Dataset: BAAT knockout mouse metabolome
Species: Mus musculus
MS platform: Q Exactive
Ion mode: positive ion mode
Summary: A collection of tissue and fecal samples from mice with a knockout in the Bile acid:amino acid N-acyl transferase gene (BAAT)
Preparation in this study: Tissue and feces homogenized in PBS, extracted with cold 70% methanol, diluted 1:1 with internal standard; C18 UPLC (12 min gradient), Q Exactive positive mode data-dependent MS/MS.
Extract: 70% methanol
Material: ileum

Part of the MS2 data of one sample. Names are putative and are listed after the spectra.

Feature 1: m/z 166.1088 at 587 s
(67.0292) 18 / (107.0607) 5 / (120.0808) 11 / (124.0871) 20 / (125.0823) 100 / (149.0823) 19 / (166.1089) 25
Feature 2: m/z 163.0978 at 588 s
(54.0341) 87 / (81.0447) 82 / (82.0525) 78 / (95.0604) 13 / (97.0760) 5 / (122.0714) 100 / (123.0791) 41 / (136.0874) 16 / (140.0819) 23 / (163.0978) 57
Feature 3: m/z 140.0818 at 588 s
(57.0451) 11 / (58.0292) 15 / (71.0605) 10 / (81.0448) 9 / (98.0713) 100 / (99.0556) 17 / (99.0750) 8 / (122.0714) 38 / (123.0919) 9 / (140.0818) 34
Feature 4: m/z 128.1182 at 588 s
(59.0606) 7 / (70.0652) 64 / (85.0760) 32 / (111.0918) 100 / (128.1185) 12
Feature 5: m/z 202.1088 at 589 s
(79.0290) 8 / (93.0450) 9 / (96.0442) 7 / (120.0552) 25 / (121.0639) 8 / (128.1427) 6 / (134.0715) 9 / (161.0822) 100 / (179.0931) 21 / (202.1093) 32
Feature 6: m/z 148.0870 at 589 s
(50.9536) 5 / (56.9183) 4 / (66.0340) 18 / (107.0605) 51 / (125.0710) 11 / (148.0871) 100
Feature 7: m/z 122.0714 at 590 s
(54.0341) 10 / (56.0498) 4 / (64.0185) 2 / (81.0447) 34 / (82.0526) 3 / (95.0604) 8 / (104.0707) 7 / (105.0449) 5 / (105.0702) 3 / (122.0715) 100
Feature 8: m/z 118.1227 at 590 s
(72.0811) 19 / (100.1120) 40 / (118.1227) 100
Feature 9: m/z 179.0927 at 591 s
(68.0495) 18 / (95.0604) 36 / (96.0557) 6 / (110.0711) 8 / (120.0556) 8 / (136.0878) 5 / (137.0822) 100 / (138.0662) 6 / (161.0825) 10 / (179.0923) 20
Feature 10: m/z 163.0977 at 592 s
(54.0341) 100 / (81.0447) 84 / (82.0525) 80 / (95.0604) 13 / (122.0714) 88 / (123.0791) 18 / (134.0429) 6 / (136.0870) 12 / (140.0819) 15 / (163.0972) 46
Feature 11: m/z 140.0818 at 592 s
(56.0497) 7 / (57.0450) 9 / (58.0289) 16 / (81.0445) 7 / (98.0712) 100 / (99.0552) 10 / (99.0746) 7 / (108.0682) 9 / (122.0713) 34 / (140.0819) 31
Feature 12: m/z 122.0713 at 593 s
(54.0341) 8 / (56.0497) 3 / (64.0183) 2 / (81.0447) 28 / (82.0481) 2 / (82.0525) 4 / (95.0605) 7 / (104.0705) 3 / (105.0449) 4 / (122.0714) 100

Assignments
1 (166.1088): Ion formula C7H12N5+; adduct and structure open.
2 (163.0978): Ion formula C8H11N4+; adduct and structure open.
3 (140.0818): Ion formula C6H10N3O+; adduct and structure open. Class: Organonitrogen compounds.
4 (128.1182): Likely formula C6H13N3 ([M+H]+, ion C6H14N3+). Estimated probability 0.91.
Possible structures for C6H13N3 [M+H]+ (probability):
  23% 2-(2-methyl-4,5-dihydroimidazol-1-yl)ethanamine, CC1=NCCN1CCN
  6% (2-methyl-1,4,5,6-tetrahydropyrimidin-6-yl)methanamine, CC1=NCCC(CN)N1
  4% 2,6-dimethyl-1,4,5,6-tetrahydropyrimidin-4-amine, CC1=NC(N)CC(C)N1
  67% something else
5 (202.1088): Fragments: 161.0822 C8H9N4+, 120.0552 C6H6N3+, 93.0450 C5H5N2+. Ion formula C10H12N5+; adduct and structure open. Estimated probability 0.96.
6 (148.0870): Ion formula C8H10N3+; adduct and structure open.
7 (122.0714): Assigned ions: 81.0447 C4H5N2+, 54.0341 C3H4N+. Ion formula C6H8N3+; adduct and structure open. Estimated probability 1.00.
8 (118.1227): Likely formula C6H15NO ([M+H]+, ion C6H16NO+). Class: Organonitrogen compounds.
Possible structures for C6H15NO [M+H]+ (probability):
  21% N,N-Diethylethanolamine, CCN(CC)CCO
  79% something else
9 (179.0927): Ion formula C8H11N4O+; adduct and structure open.
10 (163.0977): Fragments: 122.0714 C6H8N3+, 54.0341 C3H4N+. Ion formula C8H11N4+; adduct and structure open. Estimated probability 1.00.
11 (140.0818): Ion formula C6H10N3O+; adduct and structure open. Class: Organonitrogen compounds.
12 (122.0713): Main product ions: 105.0449 C6H5N2+, 95.0605 C5H7N2+, 81.0447 C4H5N2+, 64.0183 C4H2N+, 56.0497 C3H6N+, 54.0341 C3H4N+. Ion formula C6H8N3+; adduct and structure open. Estimated probability 1.00.
